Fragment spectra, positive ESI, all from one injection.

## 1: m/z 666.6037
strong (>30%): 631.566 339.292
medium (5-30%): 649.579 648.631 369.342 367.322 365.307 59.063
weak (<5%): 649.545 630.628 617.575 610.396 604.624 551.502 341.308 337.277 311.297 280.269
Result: Composition C41H80NO5+; not identified further. Class: Glycerolipids. Estimated probability 1.00. Observed at 8.5 min.
Peak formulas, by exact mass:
  339.292 C24H37N+•
  367.322 C23H43O3+
  631.566 C41H75O4+ (H2O + NH3 lost)
  649.579 C41H77O5+ (NH3 lost)

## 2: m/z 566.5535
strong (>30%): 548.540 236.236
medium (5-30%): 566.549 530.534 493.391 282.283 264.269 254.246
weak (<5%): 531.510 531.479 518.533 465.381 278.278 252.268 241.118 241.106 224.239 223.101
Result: C36H72NO3+; most likely C36H71NO3 as [M+H]+. No structure assigned. Class: Sphingolipids. Estimated probability 0.99. Observed at 7.4 min.
Peak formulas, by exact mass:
  236.236 C16H30N+
  254.246 C16H32NO+
  264.269 C18H34N+
  548.540 C36H70NO2+ (H2O lost)
  566.549 C36H72NO3+ (precursor)

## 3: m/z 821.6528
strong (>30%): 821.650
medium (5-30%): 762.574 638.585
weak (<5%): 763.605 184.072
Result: C46H91N2NaO6P+; most likely C46H91N2O6P as [M+Na]+. No structure assigned. Class: Sphingolipids. Estimated probability 0.99. Observed at 7.5 min.
Peak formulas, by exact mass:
  762.574 C43H82NNaO6P+ (C3H9N lost)
  763.605 C43H85N2NaO5P+ (C3H6O lost)
  821.650 C46H91N2NaO6P+ (precursor)

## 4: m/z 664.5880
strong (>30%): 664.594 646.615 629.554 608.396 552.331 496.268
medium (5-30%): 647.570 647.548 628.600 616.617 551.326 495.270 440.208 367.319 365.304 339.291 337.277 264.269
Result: Precursor ion composition C41H78NO5+; no structure assigned. Observed at 8.2 min.
Peak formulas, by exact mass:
  264.269 C18H34N+
  337.277 C24H35N+•
  339.291 C24H37N+•
  365.304 C23H41O3+
  367.319 C23H43O3+
  664.594 C41H78NO5+ (precursor)

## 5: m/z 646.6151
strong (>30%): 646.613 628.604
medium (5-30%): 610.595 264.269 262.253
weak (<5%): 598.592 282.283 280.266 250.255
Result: C42H80NO3+; most likely C42H79NO3 as [M+H]+. No structure assigned. Class: Sphingolipids. Estimated probability 0.99. Observed at 8.1 min.
Peak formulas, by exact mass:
  262.253 C18H32N+
  264.269 C18H34N+
  628.604 C42H78NO2+ (H2O lost)
  646.613 C42H80NO3+ (precursor)

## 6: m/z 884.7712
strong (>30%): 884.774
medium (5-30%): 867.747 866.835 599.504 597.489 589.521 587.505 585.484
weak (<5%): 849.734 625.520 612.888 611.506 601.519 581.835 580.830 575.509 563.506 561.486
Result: Composition C56H102NO6+; not identified further. Class: Glycerolipids. Estimated probability 0.99. Observed at 10.2 min.
Peak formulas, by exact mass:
  561.486 C36H65O4+
  563.506 C39H65NO+•
  585.484 C38H65O4+
  587.505 C38H67O4+
  589.521 C38H69O4+
  597.489 C39H65O4+
  599.504 C39H67O4+
  601.519 C39H69O4+
  625.520 C41H69O4+
  849.734 C56H97O5+ (H2O + NH3 lost)
  867.747 C56H99O6+ (NH3 lost)
  884.774 C56H102NO6+ (precursor)

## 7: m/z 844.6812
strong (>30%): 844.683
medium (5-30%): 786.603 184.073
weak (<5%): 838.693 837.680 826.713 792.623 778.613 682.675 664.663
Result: [M+H]+ of PC 40:1, C48H94NO8P (rule-based lipid annotation). Observed at 8.3 min.
Peak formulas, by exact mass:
  184.073 C5H15NO4P+
  778.613 C46H85NO6P+ (C2H10O2 lost)
  786.603 C44H85NO8P+ (C4H10 lost)
  792.623 C47H87NO6P+ (CH8O2 lost)
  844.683 C48H95NO8P+ (precursor)

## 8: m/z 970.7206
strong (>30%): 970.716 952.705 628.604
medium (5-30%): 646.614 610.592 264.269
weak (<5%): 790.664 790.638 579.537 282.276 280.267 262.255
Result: C54H100NO13+; most likely C54H99NO13 as [M+H]+. No structure assigned. Class: Sphingolipids. Estimated probability 0.99. Observed at 7.3 min.
Peak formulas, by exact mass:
  264.269 C18H34N+
  610.592 C42H76NO+
  628.604 C42H78NO2+
  646.614 C42H80NO3+
  952.705 C54H98NO12+ (H2O lost)
  970.716 C54H100NO13+ (precursor)

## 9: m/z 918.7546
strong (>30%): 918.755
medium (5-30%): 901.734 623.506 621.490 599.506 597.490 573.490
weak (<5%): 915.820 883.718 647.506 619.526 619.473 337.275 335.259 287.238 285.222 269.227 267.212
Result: Composition C59H100NO6+; not identified further. Class: Glycerolipids. Estimated probability 1.00. Observed at 9.8 min.
Peak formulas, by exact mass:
  269.227 C20H29+
  285.222 C20H29O+
  287.238 C20H31O+
  337.275 C24H35N+•
  573.490 C40H63NO+•
  597.490 C42H63NO+•
  599.506 C42H65NO+•
  619.473 C41H63O4+
  619.526 C39H71O5+
  883.718 C59H95O5+ (H2O + NH3 lost)
  918.755 C59H100NO6+ (precursor)

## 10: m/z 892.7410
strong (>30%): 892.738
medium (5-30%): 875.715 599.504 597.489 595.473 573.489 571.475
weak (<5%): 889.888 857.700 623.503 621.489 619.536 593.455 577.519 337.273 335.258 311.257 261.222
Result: Composition C57H98NO6+; not identified further. Class: Glycerolipids. Estimated probability 1.00. Observed at 9.7 min.
Peak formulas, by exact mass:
  311.257 C19H35O3+
  335.258 C21H35O3+
  337.273 C21H37O3+
  571.475 C40H61NO+•
  577.519 C37H69O4+
  593.455 C39H61O4+
  595.473 C39H63O4+
  597.489 C39H65O4+
  599.504 C39H67O4+
  621.489 C41H65O4+
  623.503 C41H67O4+
  857.700 C57H93O5+ (H2O + NH3 lost)
  875.715 C57H95O6+ (NH3 lost)
  892.738 C57H98NO6+ (precursor)

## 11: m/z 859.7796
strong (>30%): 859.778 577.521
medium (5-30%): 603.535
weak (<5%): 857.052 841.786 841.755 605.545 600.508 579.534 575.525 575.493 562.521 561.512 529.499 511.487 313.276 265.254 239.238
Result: Composition C55H103O6+; not identified further. Class: Glycerolipids. Estimated probability 1.00. Observed at 10.6 min.
Peak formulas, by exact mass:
  577.521 C37H69O4+
  603.535 C39H71O4+
  859.778 C55H103O6+ (precursor)

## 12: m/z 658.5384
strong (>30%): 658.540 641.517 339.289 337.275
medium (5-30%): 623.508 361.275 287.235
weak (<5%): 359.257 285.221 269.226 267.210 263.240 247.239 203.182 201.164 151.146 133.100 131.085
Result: Composition C41H72NO5+; not identified further. Class: Glycerolipids. Estimated probability 1.00. Observed at 7.2 min.
Peak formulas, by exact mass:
  267.210 C20H27+
  269.226 C20H29+
  285.221 C20H29O+
  287.235 C20H31O+
  337.275 C24H35N+•
  339.289 C21H39O3+
  359.257 C23H35O3+
  361.275 C26H35N+•
  658.540 C41H72NO5+ (precursor)

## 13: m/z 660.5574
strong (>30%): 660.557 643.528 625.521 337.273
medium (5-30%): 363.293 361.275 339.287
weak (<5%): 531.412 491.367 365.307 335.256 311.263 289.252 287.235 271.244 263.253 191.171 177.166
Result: Composition C41H74NO5+; not identified further. Class: Glycerolipids. Estimated probability 1.00. Observed at 7.5 min.
Peak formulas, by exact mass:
  289.252 C20H33O+
  337.273 C21H37O3+
  339.287 C21H39O3+
  361.275 C23H37O3+
  363.293 C26H37N+•
  625.521 C41H69O4+ (H2O + NH3 lost)
  643.528 C41H71O5+ (NH3 lost)
  660.557 C41H74NO5+ (precursor)

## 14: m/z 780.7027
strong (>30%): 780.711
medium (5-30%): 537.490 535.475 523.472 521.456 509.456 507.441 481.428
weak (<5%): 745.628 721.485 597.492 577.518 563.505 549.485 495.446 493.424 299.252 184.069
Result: Unassigned. Observed at 9.9 min.

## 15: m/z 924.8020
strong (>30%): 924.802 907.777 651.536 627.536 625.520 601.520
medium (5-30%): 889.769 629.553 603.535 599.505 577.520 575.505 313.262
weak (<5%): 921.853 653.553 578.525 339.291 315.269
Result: Composition C59H106NO6+; not identified further. Class: Glycerolipids. Estimated probability 1.00. Observed at 10.3 min.
Peak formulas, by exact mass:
  577.520 C37H69O4+
  599.505 C39H67O4+
  601.520 C39H69O4+
  603.535 C39H71O4+
  625.520 C41H69O4+
  627.536 C41H71O4+
  651.536 C43H71O4+
  907.777 C59H103O6+ (NH3 lost)
  924.802 C59H106NO6+ (precursor)

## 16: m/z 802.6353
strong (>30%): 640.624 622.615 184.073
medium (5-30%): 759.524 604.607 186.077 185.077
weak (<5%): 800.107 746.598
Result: [M+H]+ of PC 37:1, C45H88NO8P (rule-based lipid annotation). Observed at 7.6 min.
Peak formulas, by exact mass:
  184.073 C5H15NO4P+
  622.615 C40H80NO3+ (C5H9O5P lost)
  640.624 C40H82NO4+ (C5H7O4P lost)

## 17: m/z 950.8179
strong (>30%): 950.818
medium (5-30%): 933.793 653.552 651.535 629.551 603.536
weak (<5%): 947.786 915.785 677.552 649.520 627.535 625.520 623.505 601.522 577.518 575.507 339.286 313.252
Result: Composition C61H108NO6+; not identified further. Class: Glycerolipids. Estimated probability 1.00. Observed at 10.4 min.
Peak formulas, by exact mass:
  313.252 C22H33O+
  575.507 C40H65NO+•
  577.518 C37H69O4+
  601.522 C42H67NO+•
  623.505 C41H67O4+
  625.520 C41H69O4+
  627.535 C41H71O4+
  629.551 C41H73O4+
  649.520 C43H69O4+
  651.535 C43H71O4+
  653.552 C43H73O4+
  677.552 C45H73O4+
  933.793 C61H105O6+ (NH3 lost)
  950.818 C61H108NO6+ (precursor)

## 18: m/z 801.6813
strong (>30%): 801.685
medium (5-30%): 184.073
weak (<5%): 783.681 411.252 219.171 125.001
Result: Lipid: SM 41:1;O2 (C46H93N2O6P, [M+H]+). Observed at 9.1 min.
Peak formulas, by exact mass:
  184.073 C5H15NO4P+
  801.685 C46H94N2O6P+ (precursor)

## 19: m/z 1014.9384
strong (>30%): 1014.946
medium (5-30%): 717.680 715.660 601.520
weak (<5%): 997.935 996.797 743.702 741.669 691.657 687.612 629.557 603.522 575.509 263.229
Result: Composition C65H124NO6+; not identified further. Class: Glycerolipids. Estimated probability 0.99. Observed at 11.6 min.
Peak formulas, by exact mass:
  601.520 C39H69O4+
  691.657 C45H87O4+
  715.660 C47H87O4+
  997.935 C65H123NO5+•
  1014.946 C65H124NO6+ (precursor)

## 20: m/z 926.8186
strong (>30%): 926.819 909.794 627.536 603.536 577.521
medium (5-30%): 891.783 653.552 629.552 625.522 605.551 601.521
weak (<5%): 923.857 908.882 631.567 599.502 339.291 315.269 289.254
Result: Composition C59H108NO6+; not identified further. Class: Glycerolipids. Estimated probability 1.00. Observed at 10.5 min.
Peak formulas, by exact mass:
  289.254 C20H33O+
  315.269 C22H35O+
  599.502 C39H67O4+
  601.521 C39H69O4+
  603.536 C39H71O4+
  605.551 C39H73O4+
  627.536 C41H71O4+
  629.552 C41H73O4+
  631.567 C41H75O4+
  653.552 C43H73O4+
  909.794 C59H105O6+ (NH3 lost)
  926.819 C59H108NO6+ (precursor)

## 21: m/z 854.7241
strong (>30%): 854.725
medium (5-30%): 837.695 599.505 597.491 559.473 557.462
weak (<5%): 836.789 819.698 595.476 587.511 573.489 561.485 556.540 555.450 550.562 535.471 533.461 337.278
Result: Composition C54H96NO6+; not identified further. Class: Glycerolipids. Estimated probability 0.98. Observed at 9.7 min.
Peak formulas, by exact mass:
  535.471 C34H63O4+
  559.473 C36H63O4+
  561.485 C36H65O4+
  573.489 C37H65O4+
  599.505 C39H67O4+
  837.695 C54H93O6+ (NH3 lost)
  854.725 C54H96NO6+ (precursor)

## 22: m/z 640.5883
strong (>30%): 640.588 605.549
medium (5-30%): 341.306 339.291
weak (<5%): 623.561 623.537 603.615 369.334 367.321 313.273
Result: Composition C39H78NO5+; not identified further. Class: Glycerolipids. Estimated probability 1.00. Observed at 8.5 min.
Peak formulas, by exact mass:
  339.291 C24H37N+•
  341.306 C21H41O3+
  605.549 C39H73O4+ (H2O + NH3 lost)
  640.588 C39H78NO5+ (precursor)

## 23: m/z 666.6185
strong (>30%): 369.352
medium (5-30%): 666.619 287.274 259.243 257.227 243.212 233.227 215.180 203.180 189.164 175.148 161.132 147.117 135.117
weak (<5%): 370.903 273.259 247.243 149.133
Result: cholesteryl ester; CE 18:2; C45H76O2; [M+NH4]+. Double-bond position and branching are not determined. Observed at 10.6 min.
Peak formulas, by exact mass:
  135.117 C10H15+
  147.117 C11H15+
  149.133 C11H17+
  161.132 C12H17+
  175.148 C13H19+
  189.164 C14H21+
  203.180 C15H23+
  215.180 C16H23+
  233.227 C17H29+
  243.212 C18H27+
  247.243 C18H31+
  259.243 C19H31+
  273.259 C20H33+
  287.274 C21H35+
  369.352 C27H45+
  666.619 C45H80NO2+ (precursor)

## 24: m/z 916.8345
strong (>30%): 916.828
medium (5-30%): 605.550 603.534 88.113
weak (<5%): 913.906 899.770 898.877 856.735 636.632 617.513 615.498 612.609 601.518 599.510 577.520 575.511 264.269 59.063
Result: C58H110NO6+; most likely C58H106O6 as [M+NH4]+. No structure assigned. Class: Glycerolipids. Estimated probability 0.94. Observed at 10.2 min.
Peak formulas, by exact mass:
  264.269 C18H34N+
  577.520 C37H69O4+
  601.518 C39H69O4+
  603.534 C39H71O4+
  605.550 C39H73O4+
  612.609 C42H78NO+
  617.513 C39H69O5+
  916.828 C58H110NO6+ (precursor)

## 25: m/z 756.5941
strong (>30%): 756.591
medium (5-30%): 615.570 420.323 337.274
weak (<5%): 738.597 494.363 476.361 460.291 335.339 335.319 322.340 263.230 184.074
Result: Composition C43H83NO7P+; not identified further. Class: Glycerophospholipids. Estimated probability 1.00. Observed at 7.8 min.
Peak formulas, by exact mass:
  184.074 C5H15NO4P+
  337.274 C21H37O3+
  420.323 C22H47NO4P+
  615.570 C41H75O3+ (C2H8NO4P lost)
  756.591 C43H83NO7P+ (precursor)

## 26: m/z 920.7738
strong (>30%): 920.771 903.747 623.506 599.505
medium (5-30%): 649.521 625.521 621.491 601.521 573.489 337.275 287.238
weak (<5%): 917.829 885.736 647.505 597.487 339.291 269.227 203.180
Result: Composition C59H102NO6+; not identified further. Class: Glycerolipids. Estimated probability 1.00. Observed at 10.0 min.
Peak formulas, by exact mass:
  203.180 C15H23+
  269.227 C20H29+
  287.238 C20H31O+
  337.275 C24H35N+•
  597.487 C39H65O4+
  623.506 C41H67O4+
  625.521 C41H69O4+
  647.505 C43H67O4+
  649.521 C43H69O4+
  885.736 C59H97O5+ (H2O + NH3 lost)
  903.747 C59H99O6+ (NH3 lost)
  920.771 C59H102NO6+ (precursor)

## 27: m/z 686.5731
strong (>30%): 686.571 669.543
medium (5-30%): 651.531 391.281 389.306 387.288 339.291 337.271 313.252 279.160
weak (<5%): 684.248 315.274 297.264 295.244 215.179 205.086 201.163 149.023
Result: Composition C43H76NO5+; not identified further. Class: Glycerolipids. Estimated probability 1.00. Observed at 7.6 min.
Peak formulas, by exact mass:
  149.023 C8H5O3+
  201.163 C15H21+
  205.086 C12H13O3+
  215.179 C16H23+
  279.160 C16H23O4+
  313.252 C22H33O+
  339.291 C24H37N+•
  387.288 C25H39O3+
  389.306 C25H41O3+
  651.531 C43H71O4+ (H2O + NH3 lost)
  669.543 C43H73O5+ (NH3 lost)
  686.571 C43H76NO5+ (precursor)

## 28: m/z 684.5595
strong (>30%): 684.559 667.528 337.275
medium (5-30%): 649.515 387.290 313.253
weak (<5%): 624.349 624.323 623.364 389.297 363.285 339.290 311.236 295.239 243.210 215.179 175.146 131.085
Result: Composition C43H74NO5+; not identified further. Class: Glycerolipids. Estimated probability 1.00. Observed at 7.3 min.
Peak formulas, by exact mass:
  215.179 C16H23+
  243.210 C18H27+
  311.236 C22H31O+
  313.253 C22H33O+
  337.275 C24H35N+•
  339.290 C21H39O3+
  387.290 C25H39O3+
  649.515 C43H69O4+ (H2O + NH3 lost)
  667.528 C43H71O5+ (NH3 lost)
  684.559 C43H74NO5+ (precursor)

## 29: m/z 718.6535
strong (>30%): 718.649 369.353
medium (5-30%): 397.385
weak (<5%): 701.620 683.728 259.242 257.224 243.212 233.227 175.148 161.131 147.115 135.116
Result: [M+NH4]+ of CE 22:4, C49H80O2 (rule-based lipid annotation). Observed at 10.8 min.
Peak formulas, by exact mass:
  369.353 C27H45+
  718.649 C49H84NO2+ (precursor)

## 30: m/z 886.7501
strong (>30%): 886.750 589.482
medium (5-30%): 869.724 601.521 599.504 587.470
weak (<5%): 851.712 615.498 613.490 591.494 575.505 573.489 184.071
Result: Best ion formula, uncertain: C55H100NO7+. Observed at 9.1 min.
Peak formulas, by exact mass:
  589.482 C37H65O5+
  599.504 C39H67O4+
  601.521 C39H69O4+
  869.724 C55H97O7+ (NH3 lost)
  886.750 C55H100NO7+ (precursor)

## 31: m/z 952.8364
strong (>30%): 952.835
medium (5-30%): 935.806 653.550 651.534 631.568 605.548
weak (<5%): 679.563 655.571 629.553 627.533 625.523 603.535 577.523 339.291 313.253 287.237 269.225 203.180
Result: Composition C61H110NO6+; not identified further. Class: Glycerolipids. Estimated probability 1.00. Observed at 10.6 min.
Peak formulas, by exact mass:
  203.180 C15H23+
  269.225 C20H29+
  287.237 C20H31O+
  313.253 C22H33O+
  577.523 C40H67NO+•
  603.535 C39H71O4+
  605.548 C39H73O4+
  627.533 C41H71O4+
  651.534 C43H71O4+
  653.550 C43H73O4+
  679.563 C45H75O4+
  935.806 C61H107O6+ (NH3 lost)
  952.835 C61H110NO6+ (precursor)

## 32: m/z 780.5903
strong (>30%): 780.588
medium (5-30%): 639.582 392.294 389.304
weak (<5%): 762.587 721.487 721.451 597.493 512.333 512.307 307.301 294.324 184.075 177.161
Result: Composition C45H83NO7P+; not identified further. Class: Glycerophospholipids. Estimated probability 1.00. Observed at 7.7 min.
Peak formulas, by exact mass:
  389.304 C25H41O3+
  639.582 C40H80O3P+ (C5H3NO4 lost)
  780.588 C45H83NO7P+ (precursor)

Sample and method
Organism or sample type: Homo sapiens
Clinical group: Pre-diabetic
Method: reversed-phase LC-MS QTOF positive mode
Material: plasma
Neuropathy: no neuropathy
Project: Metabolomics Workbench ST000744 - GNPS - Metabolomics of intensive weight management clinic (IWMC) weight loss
